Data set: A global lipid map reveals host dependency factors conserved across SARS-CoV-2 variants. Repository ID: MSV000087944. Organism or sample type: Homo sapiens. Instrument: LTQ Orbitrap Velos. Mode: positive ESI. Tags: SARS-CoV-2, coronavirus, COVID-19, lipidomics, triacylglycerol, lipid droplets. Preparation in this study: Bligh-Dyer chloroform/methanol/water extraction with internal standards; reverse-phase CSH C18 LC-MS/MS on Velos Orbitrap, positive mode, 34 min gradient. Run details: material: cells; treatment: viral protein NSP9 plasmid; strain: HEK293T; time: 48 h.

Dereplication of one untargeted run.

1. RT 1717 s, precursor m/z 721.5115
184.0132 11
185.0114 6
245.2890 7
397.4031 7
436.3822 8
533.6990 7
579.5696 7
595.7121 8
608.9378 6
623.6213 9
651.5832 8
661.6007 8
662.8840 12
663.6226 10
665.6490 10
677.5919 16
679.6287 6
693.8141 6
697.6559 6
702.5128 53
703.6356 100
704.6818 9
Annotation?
Not annotated.

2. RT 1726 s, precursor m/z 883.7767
95.0880 1
97.1037 1
109.1039 1
123.1197 1
239.2388 1 (C16H31O+)
265.2543 1 (C18H33O+)
267.2703 1 (C18H35O+)
551.5079 1 (C35H67O4+)
573.4886 1 (C35H66NaO4+)
577.5233 11 (C37H69O4+)
578.5270 2
579.5388 9 (C37H71O4+)
580.5422 2
599.5054 11 (C37H68NaO4+)
600.5090 2
601.5210 8
602.5238 2
605.5547 10 (C39H73O4+)
606.5582 2
627.5366 10 (C39H72NaO4+)
628.5406 2
883.7787 100 (C55H104NaO6+ precursor)
What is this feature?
C55H104NaO6+; most likely C55H104O6 as [M+Na]+. No structure assigned. Estimated probability 0.99.

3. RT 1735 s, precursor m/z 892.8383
95.0861 19 (C7H11+)
97.1017 8 (C7H13+)
109.1018 15 (C8H13+)
121.1021 6 (C9H13+)
123.1177 9 (C9H15+)
135.1171 5 (C10H15+)
137.1333 6 (C10H17+)
239.2391 9 (C16H31O+)
268.3013 9 (C18H38N+)
338.3083 14 (C21H40NO2+)
339.3153 5
341.3546 100
342.3581 40
551.5085 7 (C35H67O4+)
565.5224 10 (C36H69O4+)
577.5227 12 (C37H69O4+)
579.5386 21 (C37H71O4+)
591.5385 48 (C38H71O4+)
593.5533 33 (C38H73O4+)
605.6187 36
606.6051 50
619.5699 47 (C40H75O4+)
Best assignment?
Level 3: TG 53:1 | C56H106O6 | [M+NH4]+.

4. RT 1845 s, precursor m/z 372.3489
87.0445 4 (C4H7O2+)
106.0995 2
122.1488 5
147.0529 2
228.1609 4
230.2305 3
242.2431 2
246.1236 4
258.2767 2
259.2715 3
260.2386 4
269.2095 2
286.3091 14
299.2318 3
300.3444 3
310.3410 5
312.3334 42
314.1199 2
324.3475 19
336.2990 6
354.3382 100 (C22H44NO2+ (H2O lost))
355.3030 11
Identity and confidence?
Composition C22H46NO3+; not identified further. Estimated probability 0.97.
